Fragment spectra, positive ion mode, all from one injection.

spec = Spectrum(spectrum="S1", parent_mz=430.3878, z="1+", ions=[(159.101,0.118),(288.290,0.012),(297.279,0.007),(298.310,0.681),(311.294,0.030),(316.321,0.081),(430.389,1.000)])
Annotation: Best ion formula, uncertain: C25H52NO4+. RT = 1560 s.
Peak formulas, by exact mass: 159.101 C8H15O3+; 298.310 C19H40NO+ loss of C6H12O3; 311.294 C20H39O2+ loss of C5H13NO2; 316.321 C19H42NO2+ loss of C6H10O2; 430.389 precursor

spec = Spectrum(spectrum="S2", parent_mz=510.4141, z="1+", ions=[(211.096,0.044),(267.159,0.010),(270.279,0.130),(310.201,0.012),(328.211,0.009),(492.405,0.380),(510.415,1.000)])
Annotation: Composition C30H56NO5+; not identified further. RT = 1568 s.
Peak formulas, by exact mass: 211.096 C11H15O4+; 270.279 C17H36NO+; 492.405 C30H54NO4+ loss of H2O; 510.415 precursor

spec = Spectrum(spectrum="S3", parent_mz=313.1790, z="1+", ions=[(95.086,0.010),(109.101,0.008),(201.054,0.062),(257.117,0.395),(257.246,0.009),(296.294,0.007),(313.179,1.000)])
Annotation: Composition C20H25O3+; not identified further. RT = 1571 s.
Peak formulas, by exact mass: 201.054 C12H9O3+ loss of C8H16; 257.117 C16H17O3+ loss of C4H8; 313.179 precursor

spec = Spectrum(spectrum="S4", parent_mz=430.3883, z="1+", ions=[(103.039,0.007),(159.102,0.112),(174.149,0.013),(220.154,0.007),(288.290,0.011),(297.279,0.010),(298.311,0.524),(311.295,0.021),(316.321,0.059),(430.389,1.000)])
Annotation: Best ion formula, uncertain: C25H52NO4+. RT = 1622 s.
Peak formulas, by exact mass: 159.102 C8H15O3+; 298.311 C19H40NO+ loss of C6H12O3; 311.295 C20H39O2+ loss of C5H13NO2; 316.321 C19H42NO2+ loss of C6H10O2; 430.389 precursor

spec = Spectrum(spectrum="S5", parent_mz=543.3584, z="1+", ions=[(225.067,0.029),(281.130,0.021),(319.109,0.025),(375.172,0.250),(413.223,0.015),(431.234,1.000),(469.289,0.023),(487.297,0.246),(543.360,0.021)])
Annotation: C33H52O4P+; most likely C33H51O4P as [M+H]+. No structure assigned. RT = 1656 s.
Peak formulas, by exact mass: 375.172 C21H28O4P+ loss of C12H24; 431.234 C25H36O4P+ loss of C8H16; 487.297 C29H44O4P+ loss of C4H8; 543.360 precursor

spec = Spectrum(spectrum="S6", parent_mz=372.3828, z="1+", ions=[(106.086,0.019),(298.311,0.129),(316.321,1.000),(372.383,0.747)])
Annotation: Composition C23H50NO2+; not identified further. RT = 1663 s.
Peak formulas, by exact mass: 298.311 C19H40NO+ loss of C4H10O; 316.321 C19H42NO2+ loss of C4H8; 372.383 precursor

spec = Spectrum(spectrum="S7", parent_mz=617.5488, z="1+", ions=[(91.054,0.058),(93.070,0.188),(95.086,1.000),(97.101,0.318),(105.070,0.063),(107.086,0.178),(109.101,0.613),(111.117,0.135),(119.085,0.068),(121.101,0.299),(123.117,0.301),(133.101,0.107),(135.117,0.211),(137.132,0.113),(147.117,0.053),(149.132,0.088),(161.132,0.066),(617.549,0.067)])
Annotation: Composition C40H73O4+; not identified further. Likely class: Glycerolipids. RT = 1677 s.
Peak formulas, by exact mass: 91.054 C7H7+; 93.070 C7H9+; 95.086 C7H11+; 97.101 C7H13+; 105.070 C8H9+; 107.086 C8H11+; 109.101 C8H13+; 111.117 C8H15+; 119.085 C9H11+; 121.101 C9H13+; 123.117 C9H15+; 133.101 C10H13+; 135.117 C10H15+; 137.132 C10H17+; 147.117 C11H15+; 149.132 C11H17+; 161.132 C12H17+; 617.549 precursor

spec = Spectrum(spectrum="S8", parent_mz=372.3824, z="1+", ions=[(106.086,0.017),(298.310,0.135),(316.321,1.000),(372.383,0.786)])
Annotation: Composition C23H50NO2+; not identified further. RT = 1721 s.
Peak formulas, by exact mass: 298.310 C19H40NO+ loss of C4H10O; 316.321 C19H42NO2+ loss of C4H8; 372.383 precursor

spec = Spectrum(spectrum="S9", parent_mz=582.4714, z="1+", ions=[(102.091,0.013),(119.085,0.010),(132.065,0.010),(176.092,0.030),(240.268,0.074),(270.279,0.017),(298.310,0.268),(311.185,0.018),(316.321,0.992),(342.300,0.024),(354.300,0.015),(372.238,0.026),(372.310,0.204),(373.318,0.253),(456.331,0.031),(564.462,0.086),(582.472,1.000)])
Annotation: Best formula C34H63NO6 as [M+H]+; not identified further. RT = 1784 s.
Peak formulas, by exact mass: 240.268 C16H34N+; 298.310 C19H40NO+; 316.321 C19H42NO2+; 372.310 C21H42NO4+; 564.462 C34H62NO5+ loss of H2O; 582.472 precursor

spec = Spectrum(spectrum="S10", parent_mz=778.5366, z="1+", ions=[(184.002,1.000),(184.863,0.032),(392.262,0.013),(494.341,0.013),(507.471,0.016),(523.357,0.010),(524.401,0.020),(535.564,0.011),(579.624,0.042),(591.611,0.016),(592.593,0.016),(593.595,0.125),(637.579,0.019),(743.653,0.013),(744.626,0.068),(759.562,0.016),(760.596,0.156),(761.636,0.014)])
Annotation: Lipid PC 36:6 (C44H76NO8P, [M+H]+); chains and positions are not fixed. RT = 1860 s

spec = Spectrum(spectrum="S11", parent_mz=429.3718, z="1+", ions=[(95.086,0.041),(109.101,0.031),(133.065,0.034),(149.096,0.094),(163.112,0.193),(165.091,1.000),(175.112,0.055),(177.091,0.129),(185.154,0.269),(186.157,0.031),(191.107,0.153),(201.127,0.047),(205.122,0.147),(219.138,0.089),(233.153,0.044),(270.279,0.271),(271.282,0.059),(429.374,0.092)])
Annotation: Composition C29H49O2+; not identified further. Likely class: Prenol lipids. RT = 1951 s.
Peak formulas, by exact mass: 95.086 C7H11+; 149.096 C10H13O+; 163.112 C11H15O+; 165.091 C10H13O2+; 175.112 C12H15O+; 177.091 C11H13O2+; 185.154 C11H21O2+; 191.107 C12H15O2+; 201.127 C14H17O+; 205.122 C13H17O2+; 219.138 C14H19O2+; 233.153 C15H21O2+ loss of C14H28; 429.374 precursor

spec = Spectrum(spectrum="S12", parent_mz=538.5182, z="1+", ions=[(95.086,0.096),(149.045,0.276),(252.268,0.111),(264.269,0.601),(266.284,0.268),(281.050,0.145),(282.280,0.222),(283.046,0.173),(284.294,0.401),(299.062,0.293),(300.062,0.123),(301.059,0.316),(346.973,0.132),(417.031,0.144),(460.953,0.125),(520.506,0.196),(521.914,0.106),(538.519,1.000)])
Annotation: Cer 18:1;O2/16:0, C34H67NO3, [M+H]+; ceramide by its class-specific fragments. Double-bond positions are not determined. RT = 2639 s.
Peak formulas, by exact mass: 95.086 C7H11+; 252.268 C17H34N+; 264.269 C18H34N+; 266.284 C18H36N+; 282.280 C18H36NO+; 284.294 C18H38NO+; 520.506 C34H66NO2+ loss of H2O; 538.519 precursor

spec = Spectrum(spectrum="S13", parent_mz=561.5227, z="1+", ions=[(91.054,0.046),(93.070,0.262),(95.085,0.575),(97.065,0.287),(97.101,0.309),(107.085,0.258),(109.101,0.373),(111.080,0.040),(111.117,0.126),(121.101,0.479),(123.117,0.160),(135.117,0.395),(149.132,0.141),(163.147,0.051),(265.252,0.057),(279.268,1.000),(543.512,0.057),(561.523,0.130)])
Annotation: Best ion formula, uncertain: C37H69O3+. RT = 2896 s.
Peak formulas, by exact mass: 91.054 C7H7+; 93.070 C7H9+; 95.085 C7H11+; 97.065 C6H9O+; 97.101 C7H13+; 107.085 C8H11+; 109.101 C8H13+; 111.117 C8H15+; 121.101 C9H13+; 123.117 C9H15+; 135.117 C10H15+; 149.132 C11H17+; 163.147 C12H19+; 265.252 C18H33O+; 279.268 C19H35O+; 543.512 C37H67O2+ loss of H2O; 561.523 precursor

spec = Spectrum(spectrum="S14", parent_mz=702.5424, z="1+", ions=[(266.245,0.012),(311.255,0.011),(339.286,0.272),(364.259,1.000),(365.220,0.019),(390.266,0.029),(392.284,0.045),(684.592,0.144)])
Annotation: Composition C39H77NO7P+; not identified further. Likely class: Glycerophospholipids. RT = 3080 s.
Peak formulas, by exact mass: 364.259 C22H36O4+•

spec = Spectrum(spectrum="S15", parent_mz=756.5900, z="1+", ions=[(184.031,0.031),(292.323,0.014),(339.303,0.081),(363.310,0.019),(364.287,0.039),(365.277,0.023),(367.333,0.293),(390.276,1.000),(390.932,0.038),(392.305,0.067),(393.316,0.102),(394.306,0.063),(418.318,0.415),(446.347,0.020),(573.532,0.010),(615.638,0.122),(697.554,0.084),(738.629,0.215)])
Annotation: Lipid PE O-38:3 (C43H82NO7P, [M+H]+); chains and positions are not fixed. RT = 3154 s.
Peak formulas, by exact mass: 339.303 C25H39+; 390.276 C20H41NO4P+; 393.316 C28H41O+; 697.554 C41H78O6P+ loss of C2H5NO

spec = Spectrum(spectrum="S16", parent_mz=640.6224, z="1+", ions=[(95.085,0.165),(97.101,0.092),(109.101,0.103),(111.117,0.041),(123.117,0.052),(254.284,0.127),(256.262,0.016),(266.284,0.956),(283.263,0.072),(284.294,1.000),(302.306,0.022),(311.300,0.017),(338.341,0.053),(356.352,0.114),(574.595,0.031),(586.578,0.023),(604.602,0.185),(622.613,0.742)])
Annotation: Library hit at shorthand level: Cer 40:0;O3 | C40H81NO4 | [M+H]+. Only the total of carbons and double bonds is known. Belongs to ceramide. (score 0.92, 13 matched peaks). RT = 3317 s.
Peak formulas, by exact mass: 95.085 C7H11+; 97.101 C7H13+; 109.101 C8H13+; 111.117 C8H15+; 123.117 C9H15+; 254.284 C17H36N+; 266.284 C18H36N+; 284.294 C18H38NO+; 302.306 C18H40NO2+; 338.341 C22H44NO+; 356.352 C22H46NO2+; 604.602 C40H78NO2+ loss of 2 H2O; 622.613 C40H80NO3+ loss of H2O

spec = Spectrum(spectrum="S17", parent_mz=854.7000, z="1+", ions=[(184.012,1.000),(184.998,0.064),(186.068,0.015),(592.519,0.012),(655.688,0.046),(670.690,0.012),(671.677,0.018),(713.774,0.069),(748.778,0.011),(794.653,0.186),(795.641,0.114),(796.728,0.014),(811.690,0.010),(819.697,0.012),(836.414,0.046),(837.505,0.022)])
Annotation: No confident match or formula. RT = 3425 s

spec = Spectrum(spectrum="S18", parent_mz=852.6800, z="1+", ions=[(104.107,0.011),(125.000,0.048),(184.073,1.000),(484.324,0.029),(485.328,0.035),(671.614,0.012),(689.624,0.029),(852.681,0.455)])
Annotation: Level 3: PC O-42:4 | C50H94NO7P | [M+H]+. Sum composition; the individual chains are not resolved. RT = 3430 s.
Peak formulas, by exact mass: 125.000 C2H6O4P+; 184.073 C5H15NO4P+; 852.681 precursor

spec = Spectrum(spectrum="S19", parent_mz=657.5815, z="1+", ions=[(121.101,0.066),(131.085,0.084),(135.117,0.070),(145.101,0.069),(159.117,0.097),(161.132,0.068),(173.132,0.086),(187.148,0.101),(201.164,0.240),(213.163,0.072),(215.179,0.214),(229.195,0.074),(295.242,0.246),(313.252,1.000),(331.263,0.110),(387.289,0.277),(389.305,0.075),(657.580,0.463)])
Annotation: Composition C43H77O4+; not identified further. Likely class: Glycerolipids. RT = 3436 s.
Peak formulas, by exact mass: 121.101 C9H13+; 131.085 C10H11+; 135.117 C10H15+; 145.101 C11H13+; 159.117 C12H15+; 161.132 C12H17+; 173.132 C13H17+; 187.148 C14H19+; 201.164 C15H21+; 213.163 C16H21+; 215.179 C16H23+; 229.195 C17H25+; 295.242 C22H31+; 313.252 C22H33O+; 331.263 C22H35O2+; 387.289 C25H39O3+; 389.305 C25H41O3+; 657.580 precursor

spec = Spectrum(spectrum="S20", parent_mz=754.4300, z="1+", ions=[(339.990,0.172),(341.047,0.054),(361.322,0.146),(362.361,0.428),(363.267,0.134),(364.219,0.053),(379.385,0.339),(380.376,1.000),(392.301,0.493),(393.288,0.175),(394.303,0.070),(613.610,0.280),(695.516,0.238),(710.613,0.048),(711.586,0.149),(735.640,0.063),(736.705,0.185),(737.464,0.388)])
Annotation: No annotation. RT = 3442 s

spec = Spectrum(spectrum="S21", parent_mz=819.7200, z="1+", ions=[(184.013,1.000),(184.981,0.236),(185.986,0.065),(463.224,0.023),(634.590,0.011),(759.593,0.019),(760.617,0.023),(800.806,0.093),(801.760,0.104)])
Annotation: Unassigned. RT = 3534 s

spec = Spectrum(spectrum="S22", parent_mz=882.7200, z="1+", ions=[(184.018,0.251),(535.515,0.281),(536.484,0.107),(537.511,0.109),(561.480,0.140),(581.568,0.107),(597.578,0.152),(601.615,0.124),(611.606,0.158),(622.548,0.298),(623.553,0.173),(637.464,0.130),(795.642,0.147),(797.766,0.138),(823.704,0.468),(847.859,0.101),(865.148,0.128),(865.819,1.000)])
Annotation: No annotation. RT = 3889 s

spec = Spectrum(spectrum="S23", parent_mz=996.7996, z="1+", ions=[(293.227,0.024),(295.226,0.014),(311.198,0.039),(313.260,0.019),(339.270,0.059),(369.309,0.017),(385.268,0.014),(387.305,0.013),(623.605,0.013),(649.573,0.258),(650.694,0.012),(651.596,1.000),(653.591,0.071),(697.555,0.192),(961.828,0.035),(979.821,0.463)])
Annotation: Composition C65H106NO6+; not identified further. Likely class: Glycerolipids. RT = 3906 s.
Peak formulas, by exact mass: 651.596 C44H77NO2+•; 697.555 C48H73O3+

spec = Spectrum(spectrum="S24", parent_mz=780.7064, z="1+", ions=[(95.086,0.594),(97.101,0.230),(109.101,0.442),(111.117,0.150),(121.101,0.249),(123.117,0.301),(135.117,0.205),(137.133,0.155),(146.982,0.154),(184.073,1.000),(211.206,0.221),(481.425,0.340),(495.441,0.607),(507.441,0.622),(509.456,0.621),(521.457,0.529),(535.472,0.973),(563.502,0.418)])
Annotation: triacylglycerol; TG 45:1; C48H90O6; [M+NH4]+. Sum composition; the individual chains are not resolved. RT = 3914 s.
Peak formulas, by exact mass: 95.086 C7H11+; 97.101 C7H13+; 109.101 C8H13+; 111.117 C8H15+; 121.101 C9H13+; 123.117 C9H15+; 135.117 C10H15+; 137.133 C10H17+; 211.206 C14H27O+; 481.425 C30H57O4+; 495.441 C31H59O4+; 507.441 C32H59O4+; 509.456 C32H61O4+; 521.457 C33H61O4+; 535.472 C34H63O4+; 563.502 C36H67O4+

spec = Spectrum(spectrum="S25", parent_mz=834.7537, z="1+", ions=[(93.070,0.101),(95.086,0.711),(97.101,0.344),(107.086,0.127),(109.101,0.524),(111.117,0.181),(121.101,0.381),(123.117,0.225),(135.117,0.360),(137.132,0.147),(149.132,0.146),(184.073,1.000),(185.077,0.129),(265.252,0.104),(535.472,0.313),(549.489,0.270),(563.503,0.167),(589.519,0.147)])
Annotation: Level 3: TG 49:2 | C52H96O6 | [M+NH4]+. Sum composition; the individual chains are not resolved. RT = 3997 s.
Peak formulas, by exact mass: 93.070 C7H9+; 95.086 C7H11+; 97.101 C7H13+; 107.086 C8H11+; 109.101 C8H13+; 111.117 C8H15+; 121.101 C9H13+; 123.117 C9H15+; 135.117 C10H15+; 137.132 C10H17+; 149.132 C11H17+; 265.252 C18H33O+; 535.472 C34H63O4+; 549.489 C35H65O4+; 563.503 C36H67O4+; 589.519 C38H69O4+

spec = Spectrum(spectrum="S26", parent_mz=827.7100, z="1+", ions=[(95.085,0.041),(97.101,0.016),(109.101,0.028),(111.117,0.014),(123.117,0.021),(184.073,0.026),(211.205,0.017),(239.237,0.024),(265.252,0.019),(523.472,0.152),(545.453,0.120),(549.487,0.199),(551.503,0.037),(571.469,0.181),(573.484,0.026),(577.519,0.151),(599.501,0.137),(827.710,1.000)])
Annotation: C51H96NaO6+; most likely C51H96O6 as [M+Na]+. No structure assigned. Likely class: Glycerolipids. RT = 4059 s.
Peak formulas, by exact mass: 95.085 C7H11+; 97.101 C7H13+; 109.101 C8H13+; 111.117 C8H15+; 123.117 C9H15+; 184.073 C9H12O4+•; 211.205 C14H27O+; 239.237 C16H31O+; 265.252 C18H33O+; 523.472 C33H63O4+; 545.453 C33H62NaO4+; 549.487 C35H65O4+; 571.469 C35H64NaO4+; 573.484 C35H66NaO4+; 577.519 C37H69O4+; 599.501 C37H68NaO4+; 827.710 precursor

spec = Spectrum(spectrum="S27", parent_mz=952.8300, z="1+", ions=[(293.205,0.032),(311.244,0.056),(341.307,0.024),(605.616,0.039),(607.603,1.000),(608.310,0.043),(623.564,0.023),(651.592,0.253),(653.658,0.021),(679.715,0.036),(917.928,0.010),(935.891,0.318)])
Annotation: C61H110NO6+; most likely C61H106O6 as [M+NH4]+. No structure assigned. Likely class: Glycerolipids. RT = 4183 s.
Peak formulas, by exact mass: 607.603 C40H79O3+; 651.592 C41H79O5+

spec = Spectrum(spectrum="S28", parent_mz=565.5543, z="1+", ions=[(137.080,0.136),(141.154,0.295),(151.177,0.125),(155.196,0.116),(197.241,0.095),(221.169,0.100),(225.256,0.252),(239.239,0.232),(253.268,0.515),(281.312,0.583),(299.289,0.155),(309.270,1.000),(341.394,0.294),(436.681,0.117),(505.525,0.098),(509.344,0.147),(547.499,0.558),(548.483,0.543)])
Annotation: Unknown. RT = 4443 s

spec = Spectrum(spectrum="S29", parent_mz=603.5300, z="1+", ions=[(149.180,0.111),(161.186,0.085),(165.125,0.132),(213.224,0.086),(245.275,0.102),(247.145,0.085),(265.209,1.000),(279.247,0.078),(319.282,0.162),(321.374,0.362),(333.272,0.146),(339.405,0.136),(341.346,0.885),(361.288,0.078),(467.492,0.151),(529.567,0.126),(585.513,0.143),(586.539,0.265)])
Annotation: Unassigned. RT = 5292 s

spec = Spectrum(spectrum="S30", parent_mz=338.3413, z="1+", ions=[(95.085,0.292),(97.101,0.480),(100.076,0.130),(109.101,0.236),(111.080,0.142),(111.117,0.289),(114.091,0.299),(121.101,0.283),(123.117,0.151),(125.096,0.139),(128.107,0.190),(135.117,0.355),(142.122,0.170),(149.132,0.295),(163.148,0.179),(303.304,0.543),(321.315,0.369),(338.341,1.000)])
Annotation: Lipid FA 22:1 amide (C22H43NO, [M+H]+); chains and positions are not fixed. RT = 5337 s.
Peak formulas, by exact mass: 95.085 C7H11+; 97.101 C7H13+; 100.076 C5H10NO+; 109.101 C8H13+; 111.080 C7H11O+; 111.117 C8H15+; 114.091 C6H12NO+; 121.101 C9H13+; 123.117 C9H15+; 125.096 C8H13O+; 128.107 C7H14NO+; 135.117 C10H15+; 142.122 C8H16NO+ loss of C14H28; 149.132 C11H17+ loss of C11H27NO; 163.148 C12H19+ loss of C10H25NO; 303.304 C22H39+ loss of H2O + NH3; 321.315 C22H41O+ loss of NH3; 338.341 precursor

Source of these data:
Species: Homo sapiens
Instrument: LTQ Orbitrap Velos
Preparation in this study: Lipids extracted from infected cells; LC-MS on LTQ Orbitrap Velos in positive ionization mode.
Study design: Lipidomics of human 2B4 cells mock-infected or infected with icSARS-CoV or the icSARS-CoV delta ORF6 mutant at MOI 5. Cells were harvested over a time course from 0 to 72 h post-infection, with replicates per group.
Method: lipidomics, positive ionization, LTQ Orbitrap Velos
Strain: 2B4
Material: cells
Dose: MOI 5
Time: 24 h post-infection
Treatment: icSARS-CoV delta ORF6 mutant infection
Title: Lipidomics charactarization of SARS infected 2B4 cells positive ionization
Tags: proteomics
